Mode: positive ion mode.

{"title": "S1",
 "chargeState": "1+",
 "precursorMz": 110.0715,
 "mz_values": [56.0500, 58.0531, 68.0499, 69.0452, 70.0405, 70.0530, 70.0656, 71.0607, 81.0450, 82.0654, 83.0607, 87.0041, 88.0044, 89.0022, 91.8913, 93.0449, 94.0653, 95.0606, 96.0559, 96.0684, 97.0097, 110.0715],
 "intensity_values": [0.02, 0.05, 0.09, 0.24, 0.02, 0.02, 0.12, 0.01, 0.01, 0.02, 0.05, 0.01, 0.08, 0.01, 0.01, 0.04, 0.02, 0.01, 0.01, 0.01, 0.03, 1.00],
 "ann": ["", "", "C4H6N+ loss of CH2N2", "C3H5N2+ loss of C2H3N", "", "", "C4H8N+ loss of CN2", "C3H7N2+ loss of C2HN", "", "", "C4H7N2+ loss of HCN", "", "", "", "", "C5H5N2+ loss of NH3", "", "", "", "", "", "C5H8N3+ precursor"]}
Interpretation: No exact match. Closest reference: Betazole, NCCc1cc[nH]n1 ([M+H]+ 112.0869), shifted by -2.0157 (-H2). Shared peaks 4, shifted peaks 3. Formula C5H7N3, [M+H]+. The link is tentative. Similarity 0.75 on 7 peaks. It comes off at 7.2 min.

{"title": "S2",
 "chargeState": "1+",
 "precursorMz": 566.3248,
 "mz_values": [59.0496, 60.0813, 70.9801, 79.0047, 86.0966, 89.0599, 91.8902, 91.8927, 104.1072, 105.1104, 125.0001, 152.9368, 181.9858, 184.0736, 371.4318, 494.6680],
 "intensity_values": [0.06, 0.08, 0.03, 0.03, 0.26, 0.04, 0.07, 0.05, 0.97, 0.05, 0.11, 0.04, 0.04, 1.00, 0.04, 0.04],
 "ann": ["C3H7O+", "C3H10N+", "", "", "C5H12N+", "", "", "", "C5H14NO+", "", "", "", "", "", "", ""]}
Interpretation: The ion is C28H50NNaO7P+. Likely class: Glycerophospholipids. It comes off at 4.8 min.

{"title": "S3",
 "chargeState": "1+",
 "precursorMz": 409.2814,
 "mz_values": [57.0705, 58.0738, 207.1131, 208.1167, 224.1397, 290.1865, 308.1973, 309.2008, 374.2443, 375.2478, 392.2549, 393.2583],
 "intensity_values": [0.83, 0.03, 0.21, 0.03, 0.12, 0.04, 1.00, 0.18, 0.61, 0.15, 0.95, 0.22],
 "ann": ["C4H9+", "", "C11H15N2O2+", "", "C11H18N3O2+", "", "C16H26N3O3+", "", "C21H32N3O3+ loss of H2O + NH3", "", "C21H34N3O4+ loss of NH3", ""]}
Interpretation: Ion formula probably C21H37N4O4+. It comes off at 5.0 min.

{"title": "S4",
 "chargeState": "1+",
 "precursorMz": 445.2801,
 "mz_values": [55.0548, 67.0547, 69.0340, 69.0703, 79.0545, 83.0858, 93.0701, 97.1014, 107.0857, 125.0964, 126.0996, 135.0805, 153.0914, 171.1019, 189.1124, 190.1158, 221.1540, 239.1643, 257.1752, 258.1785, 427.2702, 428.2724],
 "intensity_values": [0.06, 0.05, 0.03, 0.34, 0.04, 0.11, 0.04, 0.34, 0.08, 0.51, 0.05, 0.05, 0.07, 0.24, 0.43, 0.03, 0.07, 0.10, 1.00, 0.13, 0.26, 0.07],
 "ann": ["C4H7+", "C5H7+", "", "C5H9+", "", "C6H11+", "", "C7H13+", "C8H11+", "C8H13O+", "", "C9H11O+", "C9H13O2+", "C9H15O3+", "C9H17O4+", "", "C14H21O2+", "C14H23O3+", "C14H25O4+", "", "C23H39O7+ loss of H2O", ""]}
Interpretation: Ion C23H41O8+, likely [M+H]+ of C23H40O8; structure open. It comes off at 4.8 min.
Possible structures for C23H40O8 [M+H]+ (probability): CC(C)(COC(=O)CCCCCCCC(=O)O)COC(=O)CCCCCCCC(=O)O (in silico), p=14%; not listed, p=86%

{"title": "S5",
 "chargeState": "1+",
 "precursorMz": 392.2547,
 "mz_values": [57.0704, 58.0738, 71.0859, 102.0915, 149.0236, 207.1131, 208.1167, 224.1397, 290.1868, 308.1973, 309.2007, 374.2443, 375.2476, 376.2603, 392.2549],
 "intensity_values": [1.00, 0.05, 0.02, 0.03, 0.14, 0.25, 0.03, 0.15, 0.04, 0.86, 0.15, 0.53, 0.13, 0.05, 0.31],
 "ann": ["C4H9+", "", "", "", "C8H5O3+", "C11H15N2O2+", "", "C11H18N3O2+", "", "C16H26N3O3+ loss of C5H8O", "", "C21H32N3O3+ loss of H2O", "", "", "C21H34N3O4+ precursor"]}
Interpretation: Ion formula probably C21H34N3O4+. It comes off at 5.0 min.

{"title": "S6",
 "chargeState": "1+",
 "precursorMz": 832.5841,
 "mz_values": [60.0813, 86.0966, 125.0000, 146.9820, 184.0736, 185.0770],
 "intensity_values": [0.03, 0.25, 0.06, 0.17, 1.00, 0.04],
 "ann": ["", "C5H12N+", "C2H6O4P+", "", "C5H15NO4P+", ""]}
Interpretation: Lipid PC 40:7 (C48H82NO8P, [M+H]+); chains and positions are not fixed. It comes off at 6.9 min.

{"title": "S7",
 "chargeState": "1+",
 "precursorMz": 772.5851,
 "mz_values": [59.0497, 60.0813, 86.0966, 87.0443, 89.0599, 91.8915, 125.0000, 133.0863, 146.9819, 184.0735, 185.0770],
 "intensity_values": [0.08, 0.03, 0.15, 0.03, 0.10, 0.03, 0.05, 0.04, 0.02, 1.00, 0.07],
 "ann": ["C3H7O+", "", "C5H12N+", "", "", "", "C2H6O4P+", "", "", "C5H15NO4P+", ""]}
Interpretation: Ion C43H83NO8P+, likely [M+H]+ of C43H82NO8P; structure open. Likely class: Glycerophospholipids. It comes off at 6.7 min.

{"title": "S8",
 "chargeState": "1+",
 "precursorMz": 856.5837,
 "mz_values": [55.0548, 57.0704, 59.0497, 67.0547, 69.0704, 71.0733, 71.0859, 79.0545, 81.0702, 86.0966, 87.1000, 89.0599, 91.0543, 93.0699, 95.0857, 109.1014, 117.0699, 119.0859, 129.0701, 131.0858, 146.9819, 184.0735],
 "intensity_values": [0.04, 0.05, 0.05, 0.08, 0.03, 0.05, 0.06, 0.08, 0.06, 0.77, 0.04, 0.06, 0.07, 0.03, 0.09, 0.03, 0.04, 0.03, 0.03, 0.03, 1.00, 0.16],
 "ann": ["", "C4H9+", "C3H7O+", "C5H7+", "", "", "C5H11+", "C6H7+", "C6H9+", "C5H12N+", "", "", "C7H7+", "", "C7H11+", "", "", "", "", "", "C2H5NaO4P+", ""]}
Interpretation: Lipid PC 40:6 (C48H84NO8P, [M+Na]+); chains and positions are not fixed. It comes off at 8.1 min.

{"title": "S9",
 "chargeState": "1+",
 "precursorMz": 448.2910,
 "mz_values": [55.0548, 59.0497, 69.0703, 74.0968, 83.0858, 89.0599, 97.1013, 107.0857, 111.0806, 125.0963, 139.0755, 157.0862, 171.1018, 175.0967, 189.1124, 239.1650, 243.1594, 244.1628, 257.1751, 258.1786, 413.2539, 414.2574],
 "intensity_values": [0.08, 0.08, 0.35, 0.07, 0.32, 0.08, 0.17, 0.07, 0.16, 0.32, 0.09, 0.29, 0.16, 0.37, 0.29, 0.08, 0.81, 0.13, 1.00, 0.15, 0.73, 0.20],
 "ann": ["C4H7+", "C3H7O+", "C5H9+", "", "C6H11+", "C4H9O2+", "C7H13+", "C8H11+", "C7H11O+", "C8H13O+", "C8H11O2+", "C8H13O3+", "C9H15O3+", "C8H15O4+", "C9H17O4+", "C14H23O3+", "C13H23O4+", "", "C14H25O4+", "", "C22H37O7+ loss of H2O + NH3", ""]}
Interpretation: Ion C22H42NO8+, likely [M+NH4]+ of C22H38O8; structure open. It comes off at 4.6 min.
Possible structures for C22H38O8 [M+NH4]+ (probability): CC(C)(COC(=O)CCCCCCCC(=O)O)COC(=O)CCCCCCC(=O)O (in silico), p=18%; not listed, p=82%

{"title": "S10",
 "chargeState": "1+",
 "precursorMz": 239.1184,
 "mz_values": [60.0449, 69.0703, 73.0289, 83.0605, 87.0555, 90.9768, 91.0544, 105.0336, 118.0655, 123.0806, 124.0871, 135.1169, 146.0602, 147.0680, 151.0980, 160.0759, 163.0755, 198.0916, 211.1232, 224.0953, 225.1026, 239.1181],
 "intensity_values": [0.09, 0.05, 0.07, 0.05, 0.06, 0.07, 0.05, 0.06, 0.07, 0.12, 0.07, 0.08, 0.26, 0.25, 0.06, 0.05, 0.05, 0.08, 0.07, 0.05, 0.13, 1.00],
 "ann": ["C2H6NO+", "C5H9+", "", "C4H7N2+", "C3H7N2O+", "", "C7H7+", "C7H5O+", "C8H8N+", "C8H11O+", "", "", "C9H8NO+ loss of C6H7N", "C9H9NO+•", "", "C10H10NO+ loss of C5H5N", "", "C13H12NO+ loss of C2H3N", "C14H15N2+ loss of CO", "C14H12N2O+•", "C14H13N2O+ loss of CH2", "C15H15N2O+ precursor"]}
Interpretation: Ion formula probably C15H15N2O+. It comes off at 8.0 min.

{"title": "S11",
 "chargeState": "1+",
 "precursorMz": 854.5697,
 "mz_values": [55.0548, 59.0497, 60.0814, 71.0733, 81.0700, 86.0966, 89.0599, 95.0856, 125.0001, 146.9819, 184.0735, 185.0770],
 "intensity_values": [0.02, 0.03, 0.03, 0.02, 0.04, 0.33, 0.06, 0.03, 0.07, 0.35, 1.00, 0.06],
 "ann": ["", "", "", "", "C6H9+", "C5H12N+", "", "", "C2H6O4P+", "", "C5H15NO4P+", ""]}
Interpretation: Lipid PC 42:10 (C50H80NO8P, [M+H]+); chains and positions are not fixed. It comes off at 6.8 min.

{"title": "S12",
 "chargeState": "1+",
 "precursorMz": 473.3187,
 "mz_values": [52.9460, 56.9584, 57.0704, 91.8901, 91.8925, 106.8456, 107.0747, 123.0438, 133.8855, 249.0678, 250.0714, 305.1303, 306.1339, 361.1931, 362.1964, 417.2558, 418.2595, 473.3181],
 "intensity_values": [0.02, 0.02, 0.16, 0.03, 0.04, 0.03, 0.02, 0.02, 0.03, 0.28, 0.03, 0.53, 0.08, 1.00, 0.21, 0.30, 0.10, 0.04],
 "ann": ["", "", "C4H9+", "", "", "", "", "", "", "C13H14O3P+", "", "C17H22O3P+", "", "C21H30O3P+", "", "C25H38O3P+ loss of C4H8", "", "C29H46O3P+ precursor"]}
Interpretation: Ion C29H46O3P+, likely [M+H]+ of C29H45O3P; structure open. Likely class: Benzene and substituted derivatives. It comes off at 7.4 min.
Possible structures for C29H45O3P [M+H]+ (probability): CC(C)(C)c1ccc(OP(C)(=O)Oc2ccc(C(C)(C)C)cc2C(C)(C)C)c(C(C)(C)C)c1, p=25%; bis(2,4-ditert-butylphenyl) methyl phosphite, COP(Oc1ccc(C(C)(C)C)cc1C(C)(C)C)Oc1ccc(C(C)(C)C)cc1C(C)(C)C, p=14%; Cc1cc(C(C)(C)C)c(OP(O)Oc2ccc(C(C)(C)C)cc2C(C)(C)C)c(C(C)(C)C)c1, p=11%; not listed, p=50%

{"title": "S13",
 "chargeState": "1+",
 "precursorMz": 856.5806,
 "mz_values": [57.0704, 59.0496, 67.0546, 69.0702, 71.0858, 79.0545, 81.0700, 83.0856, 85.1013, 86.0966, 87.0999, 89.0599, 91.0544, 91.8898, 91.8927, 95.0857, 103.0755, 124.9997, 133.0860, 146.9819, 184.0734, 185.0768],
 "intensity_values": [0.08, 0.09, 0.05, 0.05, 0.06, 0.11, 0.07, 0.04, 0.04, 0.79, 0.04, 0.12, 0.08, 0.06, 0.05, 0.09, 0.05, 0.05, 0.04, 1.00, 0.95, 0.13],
 "ann": ["C4H9+", "C3H7O+", "C5H7+", "C5H9+", "C5H11+", "C6H7+", "C6H9+", "C6H11+", "C6H13+", "C5H12N+", "", "", "C7H7+", "", "", "C7H11+", "C5H11O2+", "", "", "C2H5NaO4P+", "", ""]}
Interpretation: The ion is C48H84NNaO8P+. Likely class: Glycerophospholipids. It comes off at 6.8 min.

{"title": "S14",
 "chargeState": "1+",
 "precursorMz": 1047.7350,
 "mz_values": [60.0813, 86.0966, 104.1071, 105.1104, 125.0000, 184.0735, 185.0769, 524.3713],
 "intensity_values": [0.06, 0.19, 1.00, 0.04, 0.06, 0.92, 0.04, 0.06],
 "ann": ["C3H10N+", "C5H12N+", "C5H14NO+", "", "C2H6O4P+", "C5H15NO4P+", "", ""]}
Interpretation: The ion is C52H109N2O14P2+. Likely class: Glycerophospholipids. It comes off at 5.6 min.

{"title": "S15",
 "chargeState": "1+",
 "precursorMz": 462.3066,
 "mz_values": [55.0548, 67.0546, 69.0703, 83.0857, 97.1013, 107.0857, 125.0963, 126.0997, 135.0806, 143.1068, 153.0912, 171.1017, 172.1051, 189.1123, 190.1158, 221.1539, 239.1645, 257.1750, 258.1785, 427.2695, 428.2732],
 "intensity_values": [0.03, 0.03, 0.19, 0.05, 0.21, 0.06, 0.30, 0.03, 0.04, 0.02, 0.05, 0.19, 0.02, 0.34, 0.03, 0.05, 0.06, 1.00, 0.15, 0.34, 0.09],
 "ann": ["", "", "C5H9+", "C6H11+", "C7H13+", "C8H11+", "C8H13O+", "", "", "", "C9H13O2+", "C9H15O3+", "", "C9H17O4+", "", "C14H21O2+", "C14H23O3+", "C14H25O4+", "", "C23H39O7+ loss of H2O + NH3", ""]}
Interpretation: Ion C23H44NO8+, likely [M+NH4]+ of C23H40O8; structure open. It comes off at 4.8 min.
Possible structures for C23H40O8 [M+NH4]+ (probability): CC(C)(COC(=O)CCCCCCCC(=O)O)COC(=O)CCCCCCCC(=O)O (in silico), p=13%; O=C(O)CCCCCCCC(=O)OCCCCCOC(=O)CCCCCCCC(=O)O (in silico), p=3%; not listed, p=84%

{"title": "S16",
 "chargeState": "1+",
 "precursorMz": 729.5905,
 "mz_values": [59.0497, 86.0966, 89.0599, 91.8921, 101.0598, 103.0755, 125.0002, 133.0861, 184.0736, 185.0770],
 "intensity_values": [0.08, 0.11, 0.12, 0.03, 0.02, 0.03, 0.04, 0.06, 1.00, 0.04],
 "ann": ["C3H7O+", "C5H12N+", "", "", "", "", "C2H6O4P+", "", "C5H15NO4P+", ""]}
Interpretation: [M+H]+ of SM 36:2;O2, C41H81N2O6P (rule-based lipid annotation). Sum composition; the individual chains are not resolved. It comes off at 6.5 min.

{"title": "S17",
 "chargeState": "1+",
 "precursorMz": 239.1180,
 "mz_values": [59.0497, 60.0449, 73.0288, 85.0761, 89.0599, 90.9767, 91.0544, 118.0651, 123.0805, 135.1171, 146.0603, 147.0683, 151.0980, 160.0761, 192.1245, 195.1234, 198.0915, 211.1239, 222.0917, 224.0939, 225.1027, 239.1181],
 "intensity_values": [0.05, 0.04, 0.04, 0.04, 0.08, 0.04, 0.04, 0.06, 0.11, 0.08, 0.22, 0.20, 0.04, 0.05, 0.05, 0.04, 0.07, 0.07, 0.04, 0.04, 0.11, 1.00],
 "ann": ["C3H7O+", "C2H6NO+", "", "C4H9N2+", "", "", "C7H7+", "C8H8N+", "C8H11O+", "", "C9H8NO+ loss of C6H7N", "C9H9NO+•", "", "C10H10NO+ loss of C5H5N", "", "", "C13H12NO+ loss of C2H3N", "C14H15N2+ loss of CO", "C15H12NO+ loss of NH3", "C14H12N2O+•", "C14H13N2O+ loss of CH2", "C15H15N2O+ precursor"]}
Interpretation: Ion formula probably C15H15N2O+. It comes off at 7.5 min.

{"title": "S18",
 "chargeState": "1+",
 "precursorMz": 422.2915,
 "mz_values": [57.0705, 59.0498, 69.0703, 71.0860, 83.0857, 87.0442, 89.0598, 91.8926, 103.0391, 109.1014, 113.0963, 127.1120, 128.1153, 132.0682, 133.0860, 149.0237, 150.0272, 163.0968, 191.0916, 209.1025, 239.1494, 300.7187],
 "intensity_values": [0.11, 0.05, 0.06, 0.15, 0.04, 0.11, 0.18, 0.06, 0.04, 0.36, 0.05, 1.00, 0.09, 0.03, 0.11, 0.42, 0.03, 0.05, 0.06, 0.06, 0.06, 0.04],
 "ann": ["C4H9+", "C3H7O+", "C5H9+", "C5H11+", "", "C4H7O2+", "", "", "C4H7O3+", "C8H13+", "C7H13O+", "C8H15O+", "", "", "", "C8H5O3+", "", "C7H15O4+", "C8H15O5+", "", "", ""]}
Interpretation: The ion is C24H40NO5+. It comes off at 6.4 min.
Possible structures for C24H36O5 [M+NH4]+ (probability): CCCCC(CC)COC(=O)c1ccccc1C(=O)OCC(CC)CCC(C)=O (in silico), p=11%; not listed, p=89%

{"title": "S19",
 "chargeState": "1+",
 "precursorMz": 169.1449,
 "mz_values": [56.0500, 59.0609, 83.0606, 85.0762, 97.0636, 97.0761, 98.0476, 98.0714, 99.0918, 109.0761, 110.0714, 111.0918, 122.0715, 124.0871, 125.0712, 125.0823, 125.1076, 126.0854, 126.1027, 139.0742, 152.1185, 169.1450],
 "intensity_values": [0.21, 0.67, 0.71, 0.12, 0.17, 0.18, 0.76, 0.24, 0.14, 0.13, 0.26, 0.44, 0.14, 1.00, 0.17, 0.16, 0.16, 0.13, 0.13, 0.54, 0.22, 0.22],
 "ann": ["C3H6N+", "C2H7N2+", "C4H7N2+ loss of C4H10N2", "C4H9N2+ loss of C4H8N2", "", "C5H9N2+ loss of C3H8N2", "", "C4H8N3+ loss of C4H9N", "C5H11N2+ loss of C3H6N2", "C6H9N2+ loss of C2H8N2", "C5H8N3+ loss of C3H9N", "C6H11N2+ loss of C2H6N2", "", "C6H10N3+ loss of C2H7N", "", "C5H9N4+ loss of C3H8", "C7H13N2+ loss of CH4N2", "", "C6H12N3+ loss of C2H5N", "", "C8H14N3+ loss of NH3", "C8H17N4+ precursor"]}
Interpretation: The ion is C8H17N4+. It comes off at 7.6 min.

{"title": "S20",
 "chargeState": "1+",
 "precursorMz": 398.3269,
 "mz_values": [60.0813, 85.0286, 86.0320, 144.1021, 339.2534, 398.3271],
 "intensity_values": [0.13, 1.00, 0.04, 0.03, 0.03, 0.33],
 "ann": ["C3H10N+", "C4H5O2+", "", "", "", "C23H44NO4+ precursor"]}
Interpretation: The ion is C23H44NO4+. Likely class: Fatty Acyls. It comes off at 4.9 min.

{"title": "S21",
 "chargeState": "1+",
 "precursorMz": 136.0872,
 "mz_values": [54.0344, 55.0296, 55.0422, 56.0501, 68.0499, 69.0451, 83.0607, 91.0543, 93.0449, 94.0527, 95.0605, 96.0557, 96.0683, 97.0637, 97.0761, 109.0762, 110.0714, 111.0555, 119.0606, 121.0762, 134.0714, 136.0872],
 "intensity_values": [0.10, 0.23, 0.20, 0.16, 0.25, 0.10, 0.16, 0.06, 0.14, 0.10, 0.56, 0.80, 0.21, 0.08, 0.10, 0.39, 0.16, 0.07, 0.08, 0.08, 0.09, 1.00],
 "ann": ["C3H4N+ loss of C4H6N2", "C2H3N2+ loss of C5H7N", "", "C3H6N+ loss of C4H4N2", "C4H6N+ loss of C3H4N2", "C3H5N2+ loss of C4H5N", "C4H7N2+ loss of C3H3N", "", "C5H5N2+ loss of C2H5N", "C5H6N2+•", "C5H7N2+ loss of C2H3N", "C4H6N3+ loss of C3H4", "", "", "C5H9N2+ loss of C2HN", "C6H9N2+ loss of HCN", "C5H8N3+ loss of C2H2", "", "C7H7N2+ loss of NH3", "", "", "C7H10N3+ precursor"]}
Interpretation: The ion is C7H10N3+. It comes off at 7.2 min.

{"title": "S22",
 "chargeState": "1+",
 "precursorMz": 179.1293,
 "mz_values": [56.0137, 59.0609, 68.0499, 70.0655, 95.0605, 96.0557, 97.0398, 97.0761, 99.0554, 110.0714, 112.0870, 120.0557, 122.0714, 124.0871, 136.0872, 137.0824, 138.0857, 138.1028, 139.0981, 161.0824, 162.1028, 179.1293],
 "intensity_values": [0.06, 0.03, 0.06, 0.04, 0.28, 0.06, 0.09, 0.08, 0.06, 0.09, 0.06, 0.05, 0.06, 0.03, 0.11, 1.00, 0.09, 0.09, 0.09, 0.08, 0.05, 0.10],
 "ann": ["", "", "C4H6N+", "", "C5H7N2+ loss of C4H8N2", "C4H6N3+ loss of C5H9N", "", "C5H9N2+ loss of C4H6N2", "", "C5H8N3+ loss of C4H7N", "C5H10N3+ loss of C4H5N", "C6H6N3+ loss of C3H9N", "C6H8N3+ loss of C3H7N", "", "C7H10N3+ loss of C2H5N", "C6H9N4+ loss of C3H6", "", "C7H12N3+ loss of C2H3N", "C6H11N4+ loss of C3H4", "", "C9H12N3+ loss of NH3", "C9H15N4+ precursor"]}
Interpretation: The ion is C9H15N4+. It comes off at 7.5 min.

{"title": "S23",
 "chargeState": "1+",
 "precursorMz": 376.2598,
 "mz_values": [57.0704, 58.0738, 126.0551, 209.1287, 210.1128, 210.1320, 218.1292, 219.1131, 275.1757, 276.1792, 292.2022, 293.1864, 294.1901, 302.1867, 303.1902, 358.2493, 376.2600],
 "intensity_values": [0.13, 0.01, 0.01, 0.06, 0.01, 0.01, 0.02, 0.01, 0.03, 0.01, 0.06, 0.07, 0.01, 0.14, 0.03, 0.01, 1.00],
 "ann": ["C4H9+", "", "C6H8NO2+", "C11H17N2O2+", "C11H16NO3+", "", "C12H16N3O+", "C12H15N2O2+", "C16H23N2O2+", "", "C16H26N3O2+ loss of C5H8O", "C16H25N2O3+ loss of C5H9N", "", "C17H24N3O2+ loss of C4H10O", "", "C21H32N3O2+ loss of H2O", "C21H34N3O3+ precursor"]}
Interpretation: The ion is C21H34N3O3+. Likely class: Benzene and substituted derivatives. It comes off at 4.5 min.

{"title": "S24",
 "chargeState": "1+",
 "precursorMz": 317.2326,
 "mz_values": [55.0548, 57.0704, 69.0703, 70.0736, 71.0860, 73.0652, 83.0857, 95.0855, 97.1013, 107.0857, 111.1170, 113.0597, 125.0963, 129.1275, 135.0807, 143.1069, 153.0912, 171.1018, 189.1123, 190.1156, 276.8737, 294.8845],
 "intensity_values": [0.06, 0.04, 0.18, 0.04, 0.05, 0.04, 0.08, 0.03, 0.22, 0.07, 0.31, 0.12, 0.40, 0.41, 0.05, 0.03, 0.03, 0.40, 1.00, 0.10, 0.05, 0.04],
 "ann": ["C4H7+", "", "C5H9+", "", "C5H11+", "", "C6H11+", "", "C7H13+", "C8H11+", "C8H15+", "C6H9O2+", "C8H13O+", "C8H17O+", "C9H11O+", "", "", "C9H15O3+", "C9H17O4+", "", "", ""]}
Interpretation: Ion C17H33O5+, likely [M+H]+ of C17H32O5; structure open. It comes off at 4.5 min.

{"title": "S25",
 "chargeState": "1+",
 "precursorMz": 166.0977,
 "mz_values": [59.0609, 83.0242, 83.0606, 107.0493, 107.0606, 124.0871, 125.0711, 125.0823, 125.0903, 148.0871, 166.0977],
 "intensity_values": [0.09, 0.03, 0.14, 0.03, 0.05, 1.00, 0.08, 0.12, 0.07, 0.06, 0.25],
 "ann": ["C2H7N2+", "", "C4H7N2+ loss of C4H5NO", "", "C6H7N2+ loss of C2H5NO", "C6H10N3+ loss of C2H2O", "C6H9N2O+ loss of C2H3N", "", "", "C8H10N3+ loss of H2O", "C8H12N3O+ precursor"]}
Interpretation: The ion is C8H12N3O+. It comes off at 8.1 min.

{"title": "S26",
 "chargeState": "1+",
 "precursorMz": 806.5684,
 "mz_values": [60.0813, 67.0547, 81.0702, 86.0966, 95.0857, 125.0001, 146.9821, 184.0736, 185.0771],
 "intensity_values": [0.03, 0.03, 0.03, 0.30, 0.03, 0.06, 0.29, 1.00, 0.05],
 "ann": ["", "", "", "C5H12N+", "", "C2H6O4P+", "", "C5H15NO4P+", ""]}
Interpretation: Lipid PC 38:6 (C46H80NO8P, [M+H]+); chains and positions are not fixed. It comes off at 6.5 min.

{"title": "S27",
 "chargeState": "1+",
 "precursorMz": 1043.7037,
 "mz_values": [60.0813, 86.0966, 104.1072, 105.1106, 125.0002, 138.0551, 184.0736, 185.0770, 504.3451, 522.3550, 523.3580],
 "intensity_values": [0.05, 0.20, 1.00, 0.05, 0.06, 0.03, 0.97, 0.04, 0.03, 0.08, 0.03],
 "ann": ["C3H10N+", "C5H12N+", "C5H14NO+", "", "C2H6O4P+", "", "C5H15NO4P+", "", "", "", ""]}
Interpretation: The ion is C52H105N2O14P2+. Likely class: Glycerophospholipids. It comes off at 5.2 min.

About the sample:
Sample origin: Mus musculus
Acquired on: Q Exactive
Method: C18 positive mode DDA Q Exactive
Material: serum
Project: Maternal Infant Mouse Antibiotics
Keywords: antibiotics, milk
